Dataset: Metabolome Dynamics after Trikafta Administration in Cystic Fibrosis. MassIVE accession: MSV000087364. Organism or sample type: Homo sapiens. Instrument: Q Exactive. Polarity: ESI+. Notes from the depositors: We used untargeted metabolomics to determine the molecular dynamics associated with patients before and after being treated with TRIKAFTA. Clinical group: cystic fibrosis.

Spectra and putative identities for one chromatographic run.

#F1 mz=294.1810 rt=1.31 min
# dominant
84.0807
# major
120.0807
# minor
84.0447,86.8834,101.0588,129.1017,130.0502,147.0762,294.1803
C15H24N3O3+; most likely C15H23N3O3 as [M+H]+. No structure assigned.
Peaks: 294.1803 C15H24N3O3+ (precursor); 147.0762 C5H11N2O3+; 130.0502 C5H8NO3+; 129.1017 C6H13N2O+; 120.0807 C8H10N+; 101.0588 C5H9O2+; 84.0807 C5H10N+; 84.0447 C4H6NO+
Candidates for C15H23N3O3 [M+H]+, with the chance of each: 0.47 Lysylphenylalanine, NCCCCC(N)C(=O)NC(Cc1ccccc1)C(=O)O; 0.11 phenylalanyllysine, NCCCCC(NC(=O)C(N)Cc1ccccc1)C(=O)O; 0.42 other

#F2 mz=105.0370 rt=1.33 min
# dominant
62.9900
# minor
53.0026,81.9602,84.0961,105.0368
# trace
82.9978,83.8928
C4H9OS+; most likely C4H8OS as [M+H]+. No structure assigned.
Peaks: 105.0368 C4H9OS+ (precursor); 62.9900 CH3OS+ (C3H6 lost)
Candidates for C4H8OS [M+H]+, with the chance of each: 0.41 tetrahydrothiophene 1-oxide, O=S1CCCC1; 0.03 cyclopropyloxymethanethiol, SCOC1CC1; 0.56 other

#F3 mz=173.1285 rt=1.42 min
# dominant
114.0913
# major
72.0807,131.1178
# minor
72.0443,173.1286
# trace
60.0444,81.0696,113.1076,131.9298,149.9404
[M+H]+, C8H16N2O2, CC(=O)NCCCCNC(C)=O, N-(4-acetamidobutyl)acetamide [level 2].
Peaks: 173.1286 C8H17N2O2+ (precursor); 131.1178 C6H15N2O+ (C2H2O lost); 114.0913 C6H12NO+ from *CCCCNC(C)=O; 113.1076 C6H13N2+ (C2H4O2 lost); 72.0807 C4H10N+; 72.0443 C3H6NO+

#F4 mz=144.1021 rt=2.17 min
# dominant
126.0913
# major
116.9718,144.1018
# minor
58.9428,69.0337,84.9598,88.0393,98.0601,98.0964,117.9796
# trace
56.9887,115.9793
Ion formula C7H14NO2+; adduct and structure open.
Peaks: 144.1018 C7H14NO2+ (precursor); 126.0913 C7H12NO+ (H2O lost); 98.0964 C6H12N+ (CH2O2 lost); 98.0601 C5H8NO+ (C2H6O lost); 88.0393 C3H6NO2+ (C4H8 lost); 69.0337 C4H5O+ (C3H9NO lost)

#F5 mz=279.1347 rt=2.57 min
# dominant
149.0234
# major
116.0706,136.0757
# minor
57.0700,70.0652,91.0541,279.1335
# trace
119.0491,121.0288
C14H19N2O4+; most likely C14H18N2O4 as [M+H]+. No structure assigned.
Peaks: 279.1335 C14H19N2O4+ (precursor); 149.0234 C8H5O3+; 136.0757 C8H10NO+; 116.0706 C5H10NO2+; 91.0541 C7H7+; 70.0652 C4H8N+; 57.0700 C4H9+
Candidates for C14H18N2O4 [M+H]+, with the chance of each: 0.26 tyrosyl-proline, NC(Cc1ccc(O)cc1)C(=O)N1CCCC1C(=O)O; 0.74 other

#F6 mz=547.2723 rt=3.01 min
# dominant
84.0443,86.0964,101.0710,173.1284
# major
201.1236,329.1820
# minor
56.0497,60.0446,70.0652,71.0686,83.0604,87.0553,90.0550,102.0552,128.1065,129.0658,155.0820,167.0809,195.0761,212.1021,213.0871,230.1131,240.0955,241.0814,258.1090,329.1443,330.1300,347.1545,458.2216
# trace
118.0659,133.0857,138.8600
C22H39N6O10+; most likely C22H38N6O10 as [M+H]+. No structure assigned. Class: Carboxylic acids and derivatives.
Peaks: 330.1300 C13H20N3O7+; 329.1820 C14H25N4O5+; 329.1443 C12H25O10+; 258.1090 C10H16N3O5+; 241.0814 C10H13N2O5+; 230.1131 C9H16N3O4+; 213.0871 C9H13N2O4+; 212.1021 C9H14N3O3+; 201.1236 C9H17N2O3+; 195.0761 C9H11N2O3+; 173.1284 C8H17N2O2+; 167.0809 C8H11N2O2+; 155.0820 C7H11N2O2+; 133.0857 C6H13O3+; 129.0658 C5H9N2O2+; 128.1065 C7H14NO+; 118.0659 C8H8N+; 102.0552 C4H8NO2+; 101.0710 C4H9N2O+; 90.0550 C3H8NO2+; 87.0553 C3H7N2O+; 86.0964 C5H12N+; 84.0443 C4H6NO+; 83.0604 C4H7N2+; 70.0652 C4H8N+; 60.0446 C2H6NO+; 56.0497 C3H6N+
Candidates for C22H38N6O10 [M+H]+, with the chance of each: 0.17 CC(C)CC(NC(=O)C(N)CO)C(=O)NC(CCC(N)=O)C(=O)NC(CCC(=O)O)C(=O)NC(C)C(=O)O (in silico); 0.83 other

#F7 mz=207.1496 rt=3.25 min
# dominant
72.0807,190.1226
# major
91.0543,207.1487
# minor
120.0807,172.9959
C12H19N2O+; most likely C12H18N2O as [M+H]+. No structure assigned.
Peaks: 207.1487 C12H19N2O+ (precursor); 190.1226 C12H16NO+ (NH3 lost); 120.0807 C8H10N+ (C4H9NO lost); 91.0543 C7H7+; 72.0807 C4H10N+
Candidates for C12H18N2O [M+H]+, with the chance of each: 0.22 N-(4-aminobutyl)-2-phenylacetamide, NCCCCNC(=O)Cc1ccccc1 (in silico); 0.78 other

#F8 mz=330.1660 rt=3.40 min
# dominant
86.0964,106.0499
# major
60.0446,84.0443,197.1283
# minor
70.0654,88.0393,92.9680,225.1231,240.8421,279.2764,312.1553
Ion formula C14H24N3O6+; adduct and structure open. Class: Carboxylic acids and derivatives.
Peaks: 312.1553 C14H22N3O5+ (H2O lost); 225.1231 C11H17N2O3+; 197.1283 C10H17N2O2+; 106.0499 C3H8NO3+; 88.0393 C3H6NO2+; 86.0964 C5H12N+; 84.0443 C4H6NO+; 70.0654 C4H8N+; 60.0446 C2H6NO+
Candidates, with the chance of each: 0.12 Glu-Leu-Ser, CC(C)CC(NC(=O)C(N)CCC(=O)O)C(=O)NC(CO)C(=O)O as [M+H-H2O]+; 0.07 CC(C)CC(NC(=O)C1CCC(=O)N1)C(=O)NC(CO)C(=O)O as [M+H]+ (in silico); 0.04 Glu-Ile-Ser, CCC(C)C(NC(=O)C(N)CCC(=O)O)C(=O)NC(CO)C(=O)O as [M+H-H2O]+; 0.77 other

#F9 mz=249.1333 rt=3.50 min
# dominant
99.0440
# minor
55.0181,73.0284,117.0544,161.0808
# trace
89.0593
Ion formula C11H21O6+; adduct and structure open.
Peaks: 161.0808 C7H13O4+ (C4H8O2 lost); 117.0544 C5H9O3+; 99.0440 C5H7O2+; 89.0593 C4H9O2+; 73.0284 C3H5O2+; 55.0181 C3H3O+

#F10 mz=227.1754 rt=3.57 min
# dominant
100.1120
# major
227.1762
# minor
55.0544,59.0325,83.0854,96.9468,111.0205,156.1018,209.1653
Ion formula C12H23N2O2+; adduct and structure open.
Peaks: 227.1762 C12H23N2O2+ (precursor); 209.1653 C12H21N2O+ (H2O lost); 156.1018 C8H14NO2+ (C4H9N lost); 100.1120 C6H14N+; 83.0854 C6H11+; 55.0544 C4H7+

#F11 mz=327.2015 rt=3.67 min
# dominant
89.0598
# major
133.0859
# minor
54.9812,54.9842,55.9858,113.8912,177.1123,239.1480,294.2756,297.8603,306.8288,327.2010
[M+H]+ of C14H30O8: heptaethylene glycol, OCCOCCOCCOCCOCCOCCOCCO.
Peaks: 327.2010 C14H31O8+ (precursor); 239.1480 C10H23O6+ from *OCCOCCOCCOCCOCCO; 177.1123 C8H17O4+ from *CCOCCOCCOCCO; 133.0859 C6H13O3+ from *CCOCCOCCO; 89.0598 C4H9O2+ from *CCOCCO
Candidates for C14H30O8 [M+H]+, with the chance of each: 0.94 heptaethylene glycol, OCCOCCOCCOCCOCCOCCOCCO; 0.06 other

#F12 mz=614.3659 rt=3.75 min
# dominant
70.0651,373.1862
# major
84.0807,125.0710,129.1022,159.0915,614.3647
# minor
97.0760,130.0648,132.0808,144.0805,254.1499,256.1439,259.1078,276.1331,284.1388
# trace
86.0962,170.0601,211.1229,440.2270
C31H48N7O6+; most likely C31H47N7O6 as [M+H]+. No structure assigned. Class: Polypeptides.
Peaks: 614.3647 C31H48N7O6+ (precursor); 373.1862 C19H25N4O4+; 284.1388 C16H18N3O2+; 276.1331 C12H16N6O2+•; 259.1078 C14H15N2O3+; 256.1439 C15H18N3O+; 254.1499 C12H20N3O3+; 170.0601 C11H8NO+; 159.0915 C10H11N2+; 144.0805 C10H10N+; 132.0808 C9H10N+; 130.0648 C9H8N+; 129.1022 C6H13N2O+; 125.0710 C6H9N2O+; 97.0760 C5H9N2+; 84.0807 C5H10N+; 70.0651 C4H8N+

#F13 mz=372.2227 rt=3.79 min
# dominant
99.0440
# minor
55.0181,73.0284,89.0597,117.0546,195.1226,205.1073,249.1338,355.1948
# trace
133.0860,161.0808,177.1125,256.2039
C15H34NO9+; most likely C15H30O9 as [M+NH4]+. No structure assigned.
Peaks: 195.1226 C8H19O5+; 133.0860 C6H13O3+; 117.0546 C5H9O3+; 99.0440 C5H7O2+; 89.0597 C4H9O2+; 73.0284 C3H5O2+; 55.0181 C3H3O+
Candidates for C15H30O9 [M+NH4]+, with the chance of each: 0.21 O=C(O)CCOCCOCCOCCOCCOCCOCCO; 0.05 O=C(CCOCCOCCO)OCCOCCOCCOCCO (in silico); 0.03 O=C(CCOCCOCCOCCO)OCCOCCOCCO (in silico); 0.03 O=C(CCOCCOCCOCCOCCO)OCCOCCO (in silico); 0.68 other

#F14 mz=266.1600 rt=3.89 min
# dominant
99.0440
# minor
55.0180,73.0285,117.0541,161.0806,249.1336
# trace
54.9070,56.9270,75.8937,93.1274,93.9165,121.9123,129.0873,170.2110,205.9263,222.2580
C11H24NO6+; most likely C11H20O6 as [M+NH4]+. No structure assigned.
Peaks: 249.1336 C11H21O6+ (NH3 lost); 161.0806 C7H13O4+; 117.0541 C5H9O3+; 99.0440 C5H7O2+; 73.0285 C3H5O2+; 55.0180 C3H3O+
Candidates for C11H20O6 [M+NH4]+, with the chance of each: 0.16 2-[2-[2-(2-hydroxyethoxy)ethoxy]ethoxy]ethyl prop-2-enoate, C=CC(=O)OCCOCCOCCOCCO; 0.05 O=C1CCOCCOCCOCCOCCO1 (in silico); 0.79 other

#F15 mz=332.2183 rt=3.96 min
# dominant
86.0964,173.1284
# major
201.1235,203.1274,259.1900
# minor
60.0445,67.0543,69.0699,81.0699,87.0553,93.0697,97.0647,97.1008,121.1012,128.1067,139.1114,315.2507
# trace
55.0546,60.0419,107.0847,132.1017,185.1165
C15H30N3O5+; most likely C15H29N3O5 as [M+H]+. No structure assigned.
Peaks: 259.1900 C14H27O4+ (CH3N3O lost); 203.1274 C10H19O4+; 201.1235 C9H17N2O3+; 185.1165 C10H17O3+; 173.1284 C8H17N2O2+; 139.1114 C9H15O+; 132.1017 C6H14NO2+; 128.1067 C7H14NO+; 121.1012 C9H13+; 97.1008 C7H13+; 97.0647 C6H9O+; 93.0697 C7H9+; 87.0553 C3H7N2O+; 86.0964 C5H12N+; 81.0699 C6H9+; 69.0699 C5H9+; 67.0543 C5H7+; 60.0445 C2H6NO+; 55.0546 C4H7+

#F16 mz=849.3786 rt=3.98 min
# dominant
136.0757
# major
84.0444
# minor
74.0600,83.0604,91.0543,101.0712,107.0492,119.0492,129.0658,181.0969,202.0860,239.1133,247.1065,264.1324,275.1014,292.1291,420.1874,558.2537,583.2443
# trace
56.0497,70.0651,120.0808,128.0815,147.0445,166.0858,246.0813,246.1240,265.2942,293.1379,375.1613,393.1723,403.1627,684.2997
C41H53N8O12+; most likely C41H52N8O12 as [M+H]+. No structure assigned.
Peaks: 583.2443 C34H35N2O7+; 558.2537 C26H40NO12+; 292.1291 C14H18N3O4+; 246.1240 C13H16N3O2+; 202.0860 C12H12NO2+; 181.0969 C9H13N2O2+; 147.0445 C9H7O2+; 136.0757 C8H10NO+; 129.0658 C5H9N2O2+; 119.0492 C8H7O+; 107.0492 C7H7O+; 101.0712 C4H9N2O+; 91.0543 C7H7+; 84.0444 C4H6NO+; 83.0604 C4H7N2+; 74.0600 C3H8NO+
Candidates for C41H52N8O12 [M+H]+, with the chance of each: 0.17 CC(O)C(NC(=O)C(Cc1ccc(O)cc1)NC(=O)C(CCC(N)=O)NC(=O)C(CCC(N)=O)NC(=O)C(N)Cc1ccc(O)cc1)C(=O)NC(Cc1ccccc1)C(=O)O (in silico); 0.83 other

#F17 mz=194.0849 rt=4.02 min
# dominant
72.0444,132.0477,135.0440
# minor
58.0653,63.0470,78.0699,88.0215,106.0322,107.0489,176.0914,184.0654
C7H16NO3S+; most likely C7H15NO3S as [M+H]+. No structure assigned.
Peaks: 132.0477 C5H10NOS+ (C2H6O2 lost); 107.0489 C7H7O+ (H9NO2S lost); 106.0322 C3H8NOS+ (C4H8O2 lost); 88.0215 C3H6NS+; 72.0444 C3H6NO+; 58.0653 C3H8N+
Candidates for C7H15NO3S [M+H]+, with the chance of each: 0.10 CN(C)C(=S)OCCOCCO (in silico); 0.03 CC(OCCO)SC(=O)N(C)C (in silico); 0.87 other

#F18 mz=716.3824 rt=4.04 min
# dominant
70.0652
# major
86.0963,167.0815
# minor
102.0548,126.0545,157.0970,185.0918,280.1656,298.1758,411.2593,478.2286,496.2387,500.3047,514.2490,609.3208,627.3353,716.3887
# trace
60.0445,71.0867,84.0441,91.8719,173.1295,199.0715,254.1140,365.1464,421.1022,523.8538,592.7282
C31H54N7O12+; most likely C31H53N7O12 as [M+H]+. No structure assigned. Class: Polypeptides.
Peaks: 716.3887 C31H54N7O12+ (precursor); 627.3353 C28H47N6O10+ (C3H7NO2 lost); 514.2490 C22H36N5O9+; 365.1464 C16H21N4O6+; 298.1758 C14H24N3O4+; 280.1656 C14H22N3O3+; 199.0715 C8H11N2O4+; 185.0918 C8H13N2O3+; 167.0815 C8H11N2O2+; 157.0970 C7H13N2O2+; 126.0545 C6H8NO2+; 102.0548 C4H8NO2+; 86.0963 C5H12N+; 70.0652 C4H8N+; 60.0445 C2H6NO+
